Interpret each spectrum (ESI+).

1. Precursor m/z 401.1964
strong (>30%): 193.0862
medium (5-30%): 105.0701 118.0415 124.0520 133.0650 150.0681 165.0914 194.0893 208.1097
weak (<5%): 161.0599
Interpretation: [M+H-H2O]+, C23H30O7, C=CCc1cc(OC)c(OC(C)C(O)c2cc(OC)c(OC)c(OC)c2)c(OC)c1, 2-(4-Allyl-2,6-dimethoxyphenoxy)-1-(3,4,5-trimethoxyphenyl)-1-propanol [level 2]. Retention 631 s.
Peak assignments: 105.0701 C8H9+ | 133.0650 C9H9O+ | 161.0599 C10H9O2+ | 165.0914 C10H13O2+ | 193.0862 C11H13O3+ (piece *Oc1c(OC)cc(CC=C)cc1OC) | 208.1097 C12H16O3+•

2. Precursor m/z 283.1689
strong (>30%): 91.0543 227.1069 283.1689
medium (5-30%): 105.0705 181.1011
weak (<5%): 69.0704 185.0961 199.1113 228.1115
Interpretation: Ion formula C19H23O2+; adduct and structure open. Estimated probability 1.00. Retention 632 s.
Peak assignments: 69.0704 C5H9+ | 91.0543 C7H7+ | 105.0705 C8H9+ | 181.1011 C14H13+ | 227.1069 C15H15O2+ | 283.1689 C19H23O2+ (precursor)

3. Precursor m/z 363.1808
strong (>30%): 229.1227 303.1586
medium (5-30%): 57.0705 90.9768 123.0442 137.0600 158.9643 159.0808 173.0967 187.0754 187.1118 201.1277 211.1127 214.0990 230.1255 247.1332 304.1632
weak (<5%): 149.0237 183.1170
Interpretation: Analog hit: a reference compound | CC(=O)OC1CCC(C)C2(C)C(OC(C)=O)c3c(C)coc3C(=O)C12 | [M+H]+ | delta +14.0157 | +CH2. Likely C20H26O6, observed as [M+H]+. The formula is firmer than the structure. Retention 634 s.
Peak assignments: 123.0442 C7H7O2+ | 137.0600 C8H9O2+ | 159.0808 C11H11O+ | 173.0967 C12H13O+ | 183.1170 C14H15+ | 187.0754 C12H11O2+ | 187.1118 C13H15O+ | 201.1277 C14H17O+ | 211.1127 C15H15O+ | 229.1227 C15H17O2+ | 247.1332 C15H19O3+ | 303.1586 C18H23O4+

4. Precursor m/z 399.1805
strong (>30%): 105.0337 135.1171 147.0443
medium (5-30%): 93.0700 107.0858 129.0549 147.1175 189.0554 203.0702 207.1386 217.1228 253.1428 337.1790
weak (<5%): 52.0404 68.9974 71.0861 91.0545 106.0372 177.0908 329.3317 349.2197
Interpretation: Level 4: C23H27O6+. Retention 635 s.
Peak assignments: 71.0861 C5H11+ | 93.0700 C7H9+ | 105.0337 C7H5O+ | 107.0858 C8H11+ | 129.0549 C6H9O3+ | 135.1171 C10H15+ | 147.0443 C9H7O2+ | 147.1175 C11H15+ | 177.0908 C11H13O2+ | 189.0554 C11H9O3+ | 203.0702 C12H11O3+ | 207.1386 C13H19O2+ | 217.1228 C14H17O2+ | 253.1428 C14H21O4+ | 337.1790 C22H25O3+

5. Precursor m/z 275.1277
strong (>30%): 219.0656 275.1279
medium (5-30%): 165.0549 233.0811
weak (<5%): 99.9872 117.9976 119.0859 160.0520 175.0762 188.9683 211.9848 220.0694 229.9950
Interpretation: Ion formula C16H19O4+; adduct and structure open. Estimated probability 1.00. Retention 637 s.
Peak assignments: 165.0549 C9H9O3+ | 175.0762 C11H11O2+ | 219.0656 C12H11O4+ | 233.0811 C13H13O4+ | 275.1279 C16H19O4+ (precursor)

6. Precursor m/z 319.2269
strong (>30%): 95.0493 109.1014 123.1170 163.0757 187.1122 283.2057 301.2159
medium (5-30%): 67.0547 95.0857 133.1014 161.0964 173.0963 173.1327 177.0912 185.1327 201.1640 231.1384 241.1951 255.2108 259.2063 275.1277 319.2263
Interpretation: Ion formula C20H31O3+; adduct and structure open. Estimated probability 1.00. Retention 638 s.
Peak assignments: 67.0547 C5H7+ | 95.0493 C6H7O+ | 95.0857 C7H11+ | 109.1014 C8H13+ | 123.1170 C9H15+ | 133.1014 C10H13+ | 161.0964 C11H13O+ | 163.0757 C10H11O2+ | 173.0963 C12H13O+ | 173.1327 C13H17+ | 177.0912 C11H13O2+ | 185.1327 C14H17+ | 187.1122 C13H15O+ | 201.1640 C15H21+ | 231.1384 C15H19O2+ | 241.1951 C18H25+ | 255.2108 C19H27+ | 259.2063 C18H27O+ | 283.2057 C20H27O+ | 301.2159 C20H29O2+ | 319.2263 C20H31O3+ (precursor)
Structure candidates for C20H30O3 [M+H]+, most likely first: Prehispanolone, CC1C(=O)CC2C(C)(C)CCCC2(C)C12CCC1(C=COC1)O2: 0.14 | not listed: 0.86

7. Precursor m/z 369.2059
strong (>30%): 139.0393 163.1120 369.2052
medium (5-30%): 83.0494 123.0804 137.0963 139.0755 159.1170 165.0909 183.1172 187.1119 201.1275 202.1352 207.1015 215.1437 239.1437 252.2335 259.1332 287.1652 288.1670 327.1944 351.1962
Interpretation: Ion formula C23H29O4+; adduct and structure open. Estimated probability 0.95. Retention 639 s.
Peak assignments: 83.0494 C5H7O+ | 123.0804 C8H11O+ | 137.0963 C9H13O+ | 139.0393 C7H7O3+ | 139.0755 C8H11O2+ | 159.1170 C12H15+ | 163.1120 C11H15O+ | 165.0909 C10H13O2+ | 183.1172 C14H15+ | 187.1119 C13H15O+ | 201.1275 C14H17O+ | 202.1352 C14H18O+• | 207.1015 C12H15O3+ | 215.1437 C15H19O+ | 239.1437 C17H19O+ | 259.1332 C16H19O3+ | 287.1652 C18H23O3+ | 351.1962 C23H27O3+ | 369.2052 C23H29O4+ (precursor)

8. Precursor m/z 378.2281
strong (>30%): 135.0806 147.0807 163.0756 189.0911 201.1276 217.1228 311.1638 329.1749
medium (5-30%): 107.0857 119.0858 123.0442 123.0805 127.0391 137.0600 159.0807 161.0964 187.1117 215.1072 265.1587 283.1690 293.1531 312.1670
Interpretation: Likely formula C21H28O5 ([M+NH4]+, ion C21H32NO5+). Estimated probability 0.98. Retention 639 s.
Peak assignments: 107.0857 C8H11+ | 119.0858 C9H11+ | 123.0442 C7H7O2+ | 123.0805 C8H11O+ | 127.0391 C6H7O3+ | 135.0806 C9H11O+ | 137.0600 C8H9O2+ | 147.0807 C10H11O+ | 159.0807 C11H11O+ | 161.0964 C11H13O+ | 163.0756 C10H11O2+ | 187.1117 C13H15O+ | 189.0911 C12H13O2+ | 201.1276 C14H17O+ | 215.1072 C14H15O2+ | 217.1228 C14H17O2+ | 265.1587 C19H21O+ | 283.1690 C19H23O2+ | 293.1531 C20H21O2+ | 311.1638 C20H23O3+ | 329.1749 C20H25O4+
Structure candidates for C21H28O5 [M+NH4]+, most likely first: COC1(CC(C)=CCCC(C)=CC2CC(C)=CC(=O)O2)C=C(C)C(=O)O1 (in silico): 0.08 | COC1(CC(C)=CCCC(C)=CCC(O)c2ccoc2)C=C(C)C(=O)O1 (in silico): 0.04 | not listed: 0.88

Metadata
Acquired on: Q-Exactive plus
Study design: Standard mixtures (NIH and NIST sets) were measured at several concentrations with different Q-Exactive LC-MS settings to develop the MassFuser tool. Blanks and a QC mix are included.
Sample metadata: method: MS1 resolution 35K, TOP4; material: NIH standard mixture; run type: standard; dose: concentration level 1
Project: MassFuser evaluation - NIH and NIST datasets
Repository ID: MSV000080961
